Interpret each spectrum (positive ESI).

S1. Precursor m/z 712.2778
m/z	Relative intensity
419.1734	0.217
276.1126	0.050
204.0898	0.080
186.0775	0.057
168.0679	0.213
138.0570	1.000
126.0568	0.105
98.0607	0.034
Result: No confident match or formula. Eluted at 2.1 min.

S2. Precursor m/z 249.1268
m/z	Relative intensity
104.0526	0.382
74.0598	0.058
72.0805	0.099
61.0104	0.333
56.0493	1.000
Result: C10H20N2O3S, [M+H]+: met-val or an isomer (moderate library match). CSCCC(N)C(=O)NC(C(=O)O)C(C)C. Class: Carboxylic acids and derivatives. Eluted at 2.1 min.
Assigned peaks: m/z 104.0526 C4H10NS+; m/z 74.0598 C3H8NO+; m/z 72.0805 C4H10N+; m/z 61.0104 C2H5S+; m/z 56.0493 C3H6N+

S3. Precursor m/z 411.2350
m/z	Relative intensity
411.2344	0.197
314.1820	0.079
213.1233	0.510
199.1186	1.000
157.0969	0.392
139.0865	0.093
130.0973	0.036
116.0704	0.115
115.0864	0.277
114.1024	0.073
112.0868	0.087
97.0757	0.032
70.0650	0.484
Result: Ion C18H31N6O5+, likely [M+H]+ of C18H30N6O5; structure open. Likely class: Polypeptides. Eluted at 2.1 min.
Assigned peaks: m/z 411.2344 precursor; m/z 314.1820 C13H24N5O4+; m/z 213.1233 C10H17N2O3+; m/z 199.1186 C8H15N4O2+; m/z 157.0969 C7H13N2O2+; m/z 139.0865 C7H11N2O+; m/z 116.0704 C5H10NO2+; m/z 115.0864 C5H11N2O+; m/z 114.1024 C5H12N3+; m/z 112.0868 C5H10N3+; m/z 70.0650 C4H8N+
Chance of each structure for C18H30N6O5 [M+H]+: 16% CC(=O)NC(CCCNC(=N)N)C(=O)N1CCCC1C(=O)N1CCCC1C(=O)O (in silico); 84% other

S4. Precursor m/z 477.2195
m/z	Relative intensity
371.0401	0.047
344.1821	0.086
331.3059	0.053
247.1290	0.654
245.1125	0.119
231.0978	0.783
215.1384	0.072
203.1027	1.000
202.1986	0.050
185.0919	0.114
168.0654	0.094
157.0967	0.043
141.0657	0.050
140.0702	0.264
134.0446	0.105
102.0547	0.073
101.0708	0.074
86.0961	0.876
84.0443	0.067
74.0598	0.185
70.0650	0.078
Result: Ion C19H33N4O10+, likely [M+H]+ of C19H32N4O10; structure open. Likely class: Polypeptides. Eluted at 2.1 min.
Assigned peaks: m/z 247.1290 C10H19N2O5+; m/z 245.1125 C10H17N2O5+; m/z 231.0978 C9H15N2O5+; m/z 215.1384 C10H19N2O3+; m/z 203.1027 C8H15N2O4+; m/z 185.0919 C8H13N2O3+; m/z 168.0654 C8H10NO3+; m/z 157.0967 C7H13N2O2+; m/z 141.0657 C6H9N2O2+; m/z 140.0702 C7H10NO2+; m/z 134.0446 C4H8NO4+; m/z 102.0547 C4H8NO2+; m/z 101.0708 C4H9N2O+; m/z 86.0961 C5H12N+; m/z 84.0443 C4H6NO+; m/z 74.0598 C3H8NO+; m/z 70.0650 C4H8N+

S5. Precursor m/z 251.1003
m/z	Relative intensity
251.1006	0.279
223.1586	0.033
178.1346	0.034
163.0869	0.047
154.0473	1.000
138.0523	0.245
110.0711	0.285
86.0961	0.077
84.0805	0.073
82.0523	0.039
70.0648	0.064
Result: Ion C10H16N2NaO4+, likely [M+Na]+ of C10H16N2O4; structure open. Likely class: Carboxylic acids and derivatives. Eluted at 2.1 min.
Assigned peaks: m/z 251.1006 precursor; m/z 163.0869 C9H11N2O+; m/z 154.0473 C5H9NNaO3+; m/z 138.0523 C5H9NNaO2+; m/z 86.0961 C5H12N+; m/z 84.0805 C5H10N+; m/z 70.0648 C4H8N+
Chance of each structure for C10H16N2O4 [M+Na]+: 11% 1-[(2S)-2-acetamidopropanoyl]pyrrolidine-2-carboxylic acid, CC(=O)NC(C)C(=O)N1CCCC1C(=O)O; 5% Hydroxyprolyl-Proline, O=C(O)C1CCCN1C(=O)C1CC(O)CN1; 84% other

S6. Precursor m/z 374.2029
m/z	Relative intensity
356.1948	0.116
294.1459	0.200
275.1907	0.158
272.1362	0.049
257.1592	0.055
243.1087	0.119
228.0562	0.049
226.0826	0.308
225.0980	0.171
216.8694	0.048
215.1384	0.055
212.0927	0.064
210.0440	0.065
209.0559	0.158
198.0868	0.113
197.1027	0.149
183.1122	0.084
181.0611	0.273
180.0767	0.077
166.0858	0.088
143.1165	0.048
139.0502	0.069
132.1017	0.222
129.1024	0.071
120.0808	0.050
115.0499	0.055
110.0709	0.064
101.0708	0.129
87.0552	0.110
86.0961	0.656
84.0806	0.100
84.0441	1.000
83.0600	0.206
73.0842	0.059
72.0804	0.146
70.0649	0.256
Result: Ion C15H28N5O6+, likely [M+H]+ of C15H27N5O6; structure open. Likely class: Polypeptides. Eluted at 2.1 min.
Assigned peaks: m/z 243.1087 C9H15N4O4+; m/z 226.0826 C9H12N3O4+; m/z 225.0980 C9H13N4O3+; m/z 215.1384 C10H19N2O3+; m/z 198.0868 C8H12N3O3+; m/z 197.1027 C8H13N4O2+; m/z 183.1122 C9H15N2O2+; m/z 181.0611 C8H9N2O3+; m/z 180.0767 C8H10N3O2+; m/z 166.0858 C9H12NO2+; m/z 139.0502 C6H7N2O2+; m/z 132.1017 C6H14NO2+; m/z 129.1024 C6H13N2O+; m/z 120.0808 C8H10N+; m/z 115.0499 C4H7N2O2+; m/z 110.0709 C5H8N3+; m/z 101.0708 C4H9N2O+; m/z 87.0552 C3H7N2O+; m/z 86.0961 C5H12N+; m/z 84.0806 C5H10N+; m/z 84.0441 C4H6NO+; m/z 83.0600 C4H7N2+; m/z 72.0804 C4H10N+; m/z 70.0649 C4H8N+

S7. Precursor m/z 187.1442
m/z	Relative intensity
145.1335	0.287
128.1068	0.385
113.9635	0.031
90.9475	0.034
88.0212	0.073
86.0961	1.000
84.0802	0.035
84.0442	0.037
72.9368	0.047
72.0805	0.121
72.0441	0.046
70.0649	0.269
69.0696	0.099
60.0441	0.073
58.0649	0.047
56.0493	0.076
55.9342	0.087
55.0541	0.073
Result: Ion formula C9H19N2O2+; adduct and structure open. Likely class: Carboxylic acids and derivatives. May be an in-source fragment. Eluted at 2.1 min.
Assigned peaks: m/z 145.1335 C7H17N2O+; m/z 128.1068 C7H14NO+; m/z 86.0961 C5H12N+; m/z 72.0805 C4H10N+; m/z 72.0441 C3H6NO+; m/z 70.0649 C4H8N+; m/z 69.0696 C5H9+; m/z 60.0441 C2H6NO+; m/z 58.0649 C3H8N+; m/z 56.0493 C3H6N+; m/z 55.0541 C4H7+

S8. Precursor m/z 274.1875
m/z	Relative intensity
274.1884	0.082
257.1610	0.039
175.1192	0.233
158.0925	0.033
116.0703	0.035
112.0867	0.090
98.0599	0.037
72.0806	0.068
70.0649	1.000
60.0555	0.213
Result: Ion C11H24N5O3+, likely [M+H]+ of C11H23N5O3; structure open. Likely class: Carboxylic acids and derivatives. Eluted at 2.1 min.
Assigned peaks: m/z 274.1884 precursor; m/z 175.1192 C6H15N4O2+; m/z 112.0867 C5H10N3+; m/z 72.0806 C4H10N+; m/z 70.0649 C4H8N+
Chance of each structure for C11H23N5O3 [M+H]+: 20% Arg-Val, CC(C)C(NC(=O)C(N)CCCNC(=N)N)C(=O)O; 80% other

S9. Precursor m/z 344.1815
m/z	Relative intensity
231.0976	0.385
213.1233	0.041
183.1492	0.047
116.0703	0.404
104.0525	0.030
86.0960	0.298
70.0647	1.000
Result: Ion C15H26N3O6+, likely [M+H]+ of C15H25N3O6; structure open. Likely class: Polypeptides. Eluted at 2.1 min.
Assigned peaks: m/z 231.0976 C9H15N2O5+; m/z 213.1233 C10H17N2O3+; m/z 183.1492 C10H19N2O+; m/z 116.0703 C5H10NO2+; m/z 86.0960 C5H12N+; m/z 70.0647 C4H8N+
Chance of each structure for C15H25N3O6 [M+H]+: 49% Ile-Asp-Pro, CCC(C)C(N)C(=O)NC(CC(=O)O)C(=O)N1CCCC1C(=O)O; 11% Leu-Asp-Pro, CC(C)CC(N)C(=O)NC(CC(=O)O)C(=O)N1CCCC1C(=O)O; 40% other

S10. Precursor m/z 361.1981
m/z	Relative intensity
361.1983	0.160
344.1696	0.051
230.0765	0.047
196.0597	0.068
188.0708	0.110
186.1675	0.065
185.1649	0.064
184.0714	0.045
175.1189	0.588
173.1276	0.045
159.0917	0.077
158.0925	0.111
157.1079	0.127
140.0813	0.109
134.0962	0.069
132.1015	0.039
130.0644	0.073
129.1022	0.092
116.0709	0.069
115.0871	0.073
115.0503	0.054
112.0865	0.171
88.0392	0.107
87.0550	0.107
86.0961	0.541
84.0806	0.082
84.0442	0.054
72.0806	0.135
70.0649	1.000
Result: Ion C17H25N6O3+, likely [M+H]+ of C17H24N6O3; structure open. Likely class: Carboxylic acids and derivatives. Eluted at 2.1 min.
Assigned peaks: m/z 361.1983 precursor; m/z 188.0708 C11H10NO2+; m/z 185.1649 C10H21N2O+; m/z 184.0714 C7H10N3O3+; m/z 175.1189 C6H15N4O2+; m/z 173.1276 C8H17N2O2+; m/z 159.0917 C10H11N2+; m/z 158.0925 C6H12N3O2+; m/z 157.1079 C6H13N4O+; m/z 140.0813 C6H10N3O+; m/z 134.0962 C9H12N+; m/z 130.0644 C9H8N+; m/z 129.1022 C6H13N2O+; m/z 116.0709 C5H10NO2+; m/z 115.0871 C5H11N2O+; m/z 115.0503 C4H7N2O2+; m/z 112.0865 C5H10N3+; m/z 88.0392 C3H6NO2+; m/z 87.0550 C3H7N2O+; m/z 86.0961 C5H12N+; m/z 84.0806 C5H10N+; m/z 84.0442 C4H6NO+; m/z 72.0806 C4H10N+; m/z 70.0649 C4H8N+
Chance of each structure for C17H24N6O3 [M+H]+: 19% N=C(N)NCCCC(N)C(=O)NC(Cc1c[nH]c2ccccc12)C(=O)O; 81% other

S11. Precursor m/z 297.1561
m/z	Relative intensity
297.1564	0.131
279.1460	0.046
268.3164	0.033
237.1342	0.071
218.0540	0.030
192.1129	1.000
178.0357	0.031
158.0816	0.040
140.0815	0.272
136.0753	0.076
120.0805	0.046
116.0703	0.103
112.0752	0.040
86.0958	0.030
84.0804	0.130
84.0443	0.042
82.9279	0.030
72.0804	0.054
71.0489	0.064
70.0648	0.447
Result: Ion C13H21N4O4+, likely [M+H]+ of C13H20N4O4; structure open. Likely class: Carboxylic acids and derivatives. Eluted at 2.2 min.
Assigned peaks: m/z 297.1564 precursor; m/z 237.1342 C11H17N4O2+; m/z 192.1129 C10H14N3O+; m/z 158.0816 C7H12NO3+; m/z 140.0815 C6H10N3O+; m/z 136.0753 C8H10NO+; m/z 120.0805 C8H10N+; m/z 116.0703 C5H10NO2+; m/z 112.0752 C6H10NO+; m/z 84.0804 C5H10N+; m/z 84.0443 C4H6NO+; m/z 72.0804 C4H10N+; m/z 71.0489 C4H7O+; m/z 70.0648 C4H8N+
Chance of each structure for C13H20N4O4 [M+H]+: 12% CC(=O)NC(CCCNc1nc(C)c(O)c(C)n1)C(=O)O (in silico); 8% CC(=O)NC(CCCNc1nc(C)cc(CO)n1)C(=O)O (in silico); 80% other

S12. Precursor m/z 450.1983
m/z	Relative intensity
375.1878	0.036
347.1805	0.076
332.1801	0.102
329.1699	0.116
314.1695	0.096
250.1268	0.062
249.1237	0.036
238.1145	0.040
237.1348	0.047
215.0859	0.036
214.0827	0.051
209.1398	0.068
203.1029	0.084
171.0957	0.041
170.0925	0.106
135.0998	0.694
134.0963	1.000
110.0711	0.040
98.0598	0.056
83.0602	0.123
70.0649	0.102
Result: Ion formula C20H28N5O7+; adduct and structure open. This ion alone may not settle the call. Eluted at 2.2 min.
Assigned peaks: m/z 329.1699 C15H25N2O6+; m/z 314.1695 C14H24N3O5+; m/z 237.1348 C11H17N4O2+; m/z 214.0827 C8H12N3O4+; m/z 209.1398 C10H17N4O+; m/z 203.1029 C8H15N2O4+; m/z 170.0925 C7H12N3O2+; m/z 134.0963 C9H12N+; m/z 110.0711 C5H8N3+; m/z 98.0598 C5H8NO+; m/z 83.0602 C4H7N2+; m/z 70.0649 C4H8N+

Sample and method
Organism: Amycolatopsis japonicum
Instrument: Orbitrap ID-X
Preparation in this study: Agar plate cultures sampled spatially; non-targeted LC-MS/MS on Orbitrap ID-X.
Run details: setting: agar plate
Title: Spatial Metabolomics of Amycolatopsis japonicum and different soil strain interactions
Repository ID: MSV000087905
